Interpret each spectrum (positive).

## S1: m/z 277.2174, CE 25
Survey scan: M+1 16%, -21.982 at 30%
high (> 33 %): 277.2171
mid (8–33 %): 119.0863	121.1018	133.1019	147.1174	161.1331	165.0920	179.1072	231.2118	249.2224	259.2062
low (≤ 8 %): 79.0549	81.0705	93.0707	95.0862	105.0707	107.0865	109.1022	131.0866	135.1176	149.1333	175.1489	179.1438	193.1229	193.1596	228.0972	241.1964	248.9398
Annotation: Composition C18H29O2+; not identified further. Eluted at 5.9 min.
Peaks:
  79.0549 = C6H7+ (C12H22O2 lost)
  81.0705 = C6H9+ (C12H20O2 lost)
  93.0707 = C7H9+ (C11H20O2 lost)
  95.0862 = C7H11+ (C11H18O2 lost)
  105.0707 = C8H9+ (C10H20O2 lost)
  107.0865 = C8H11+ (C10H18O2 lost)
  109.1022 = C8H13+ (C10H16O2 lost)
  119.0863 = C9H11+ (C9H18O2 lost)
  121.1018 = C9H13+ (C9H16O2 lost)
  131.0866 = C10H11+ (C8H18O2 lost)
  133.1019 = C10H13+ (C8H16O2 lost)
  135.1176 = C10H15+ (C8H14O2 lost)
  147.1174 = C11H15+ (C7H14O2 lost)
  149.1333 = C11H17+ (C7H12O2 lost)
  161.1331 = C12H17+ (C6H12O2 lost)
  165.0920 = C10H13O2+ (C8H16 lost)
  175.1489 = C13H19+ (C5H10O2 lost)
  179.1072 = C11H15O2+ (C7H14 lost)
  179.1438 = C12H19O+ (C6H10O lost)
  193.1596 = C13H21O+ (C5H8O lost)
  231.2118 = C17H27+ (CH2O2 lost)
  241.1964 = C18H25+ (2 H2O lost)
  249.2224 = C17H29O+ (CO lost)
  277.2171 = C18H29O2+ (precursor)

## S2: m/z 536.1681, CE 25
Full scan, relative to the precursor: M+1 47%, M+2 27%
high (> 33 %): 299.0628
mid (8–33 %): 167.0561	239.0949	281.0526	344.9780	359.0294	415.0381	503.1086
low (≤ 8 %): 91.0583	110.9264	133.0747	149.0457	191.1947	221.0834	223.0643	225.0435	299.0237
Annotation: Not annotated. Eluted at 5.9 min.

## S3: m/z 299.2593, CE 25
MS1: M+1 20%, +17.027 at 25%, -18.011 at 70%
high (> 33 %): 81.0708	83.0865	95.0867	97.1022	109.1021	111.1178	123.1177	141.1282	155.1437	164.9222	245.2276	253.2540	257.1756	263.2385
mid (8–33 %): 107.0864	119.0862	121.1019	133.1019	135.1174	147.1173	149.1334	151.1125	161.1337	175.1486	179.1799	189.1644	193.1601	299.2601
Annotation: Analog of FA 18:2; mass difference +18.0106, +H2O. 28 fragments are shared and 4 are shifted. Ion formula C18H35O3+. Likely change: water added: a hydrated form, or a less dehydrated ion of the same compound. Treat the relationship as a lead only. Eluted at 5.9 min.
Peaks:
  81.0708 = C6H9+
  83.0865 = C6H11+
  95.0867 = C7H11+
  97.1022 = C7H13+
  107.0864 = C8H11+ (C10H24O3 lost)
  109.1021 = C8H13+ (C10H22O3 lost)
  111.1178 = C8H15+ (C10H20O3 lost)
  119.0862 = C9H11+ (C9H24O3 lost)
  121.1019 = C9H13+ (C9H22O3 lost)
  123.1177 = C9H15+ (C9H20O3 lost)
  133.1019 = C10H13+ (C8H22O3 lost)
  135.1174 = C10H15+ (C8H20O3 lost)
  141.1282 = C9H17O+ (C9H18O2 lost)
  147.1173 = C11H15+ (C7H20O3 lost)
  149.1334 = C11H17+ (C7H18O3 lost)
  151.1125 = C10H15O+ (C8H20O2 lost)
  155.1437 = C10H19O+ (C8H16O2 lost)
  161.1337 = C12H17+ (C6H18O3 lost)
  245.2276 = C18H29+ (3 H2O lost)
  263.2385 = C18H31O+ (2 H2O lost)
  299.2601 = C18H35O3+ (precursor)

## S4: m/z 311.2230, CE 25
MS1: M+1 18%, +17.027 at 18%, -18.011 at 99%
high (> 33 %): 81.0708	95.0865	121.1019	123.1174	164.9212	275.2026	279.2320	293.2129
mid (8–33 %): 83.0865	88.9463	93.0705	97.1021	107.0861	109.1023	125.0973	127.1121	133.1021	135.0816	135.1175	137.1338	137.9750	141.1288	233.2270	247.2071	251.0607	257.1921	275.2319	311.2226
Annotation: Composition C18H31O4+; not identified further. Eluted at 5.9 min.
Peaks:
  81.0708 = C6H9+
  83.0865 = C6H11+
  93.0705 = C7H9+
  95.0865 = C7H11+
  97.1021 = C7H13+
  107.0861 = C8H11+
  109.1023 = C8H13+
  121.1019 = C9H13+ (C9H18O4 lost)
  123.1174 = C9H15+ (C9H16O4 lost)
  125.0973 = C8H13O+ (C10H18O3 lost)
  127.1121 = C8H15O+ (C10H16O3 lost)
  133.1021 = C10H13+ (C8H18O4 lost)
  135.0816 = C9H11O+ (C9H20O3 lost)
  135.1175 = C10H15+ (C8H16O4 lost)
  137.1338 = C10H17+ (C8H14O4 lost)
  141.1288 = C9H17O+ (C9H14O3 lost)
  247.2071 = C17H27O+ (CH2O2 + H2O lost)
  257.1921 = C18H25O+ (3 H2O lost)
  275.2026 = C18H27O2+ (2 H2O lost)
  293.2129 = C18H29O3+ (H2O lost)
  311.2226 = C18H31O4+ (precursor)

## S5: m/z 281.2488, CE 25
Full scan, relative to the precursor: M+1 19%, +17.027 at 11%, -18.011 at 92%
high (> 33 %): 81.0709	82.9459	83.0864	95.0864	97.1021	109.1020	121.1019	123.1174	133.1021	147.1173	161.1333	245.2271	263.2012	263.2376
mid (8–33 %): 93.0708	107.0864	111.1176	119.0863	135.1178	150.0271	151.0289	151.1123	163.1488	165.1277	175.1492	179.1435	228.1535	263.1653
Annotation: Composition C18H33O2+; not identified further. Eluted at 5.8 min.
Peaks:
  81.0709 = C6H9+
  83.0864 = C6H11+ (C12H22O2 lost)
  93.0708 = C7H9+ (C11H24O2 lost)
  95.0864 = C7H11+ (C11H22O2 lost)
  97.1021 = C7H13+ (C11H20O2 lost)
  107.0864 = C8H11+ (C10H22O2 lost)
  109.1020 = C8H13+ (C10H20O2 lost)
  111.1176 = C8H15+ (C10H18O2 lost)
  119.0863 = C9H11+ (C9H22O2 lost)
  121.1019 = C9H13+ (C9H20O2 lost)
  123.1174 = C9H15+ (C9H18O2 lost)
  133.1021 = C10H13+ (C8H20O2 lost)
  135.1178 = C10H15+ (C8H18O2 lost)
  147.1173 = C11H15+ (C7H18O2 lost)
  151.1123 = C10H15O+ (C8H18O lost)
  163.1488 = C12H19+ (C6H14O2 lost)

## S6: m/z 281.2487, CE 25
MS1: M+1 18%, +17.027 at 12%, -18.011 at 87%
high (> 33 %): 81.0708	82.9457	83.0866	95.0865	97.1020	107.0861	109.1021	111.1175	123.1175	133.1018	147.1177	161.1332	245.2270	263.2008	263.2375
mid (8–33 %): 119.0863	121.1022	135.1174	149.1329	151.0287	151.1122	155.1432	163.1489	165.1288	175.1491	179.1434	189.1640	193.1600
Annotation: Composition C18H33O2+; not identified further. Likely class: Fatty Acyls. Eluted at 5.9 min.
Peaks:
  81.0708 = C6H9+
  83.0866 = C6H11+ (C12H22O2 lost)
  95.0865 = C7H11+ (C11H22O2 lost)
  97.1020 = C7H13+ (C11H20O2 lost)
  107.0861 = C8H11+ (C10H22O2 lost)
  109.1021 = C8H13+ (C10H20O2 lost)
  111.1175 = C8H15+ (C10H18O2 lost)
  119.0863 = C9H11+ (C9H22O2 lost)
  121.1022 = C9H13+ (C9H20O2 lost)
  123.1175 = C9H15+ (C9H18O2 lost)
  133.1018 = C10H13+ (C8H20O2 lost)
  135.1174 = C10H15+ (C8H18O2 lost)
  147.1177 = C11H15+ (C7H18O2 lost)
  149.1329 = C11H17+ (C7H16O2 lost)
  151.1122 = C10H15O+ (C8H18O lost)
  163.1489 = C12H19+ (C6H14O2 lost)
  165.1288 = C11H17O+ (C7H16O lost)
  193.1600 = C13H21O+ (C5H12O lost)

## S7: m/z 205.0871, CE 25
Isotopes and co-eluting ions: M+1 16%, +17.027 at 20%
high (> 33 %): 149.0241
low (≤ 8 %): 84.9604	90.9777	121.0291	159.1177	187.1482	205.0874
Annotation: Composition C12H13O3+; not identified further. Eluted at 5.9 min.
Candidates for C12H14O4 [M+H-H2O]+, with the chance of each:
  29% Diethyl phthalate, CCOC(=O)c1ccccc1C(=O)OCC
  4% Monobutyl phthalate, CCCCOC(=O)c1ccccc1C(=O)O
  67% not listed
Peaks:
  149.0241 = C8H5O3+ (C4H8 lost)
  205.0874 = C12H13O3+ (precursor)

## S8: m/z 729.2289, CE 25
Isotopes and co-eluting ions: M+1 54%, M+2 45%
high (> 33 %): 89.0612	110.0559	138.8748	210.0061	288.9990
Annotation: Not annotated. Eluted at 5.9 min.

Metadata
Sample origin: Mus musculus
MS platform: Thermo Q Exactive Plus Orbitrap
This injection: genotype: wild type; treatment: high-fat diet; method: positive mode, reversed phase C18; material: liver; time: 16 weeks; chromatography: Reversed phase; ACQUITY UPLC CSH C18 (100 x 2.1mm,1.7um)
Project: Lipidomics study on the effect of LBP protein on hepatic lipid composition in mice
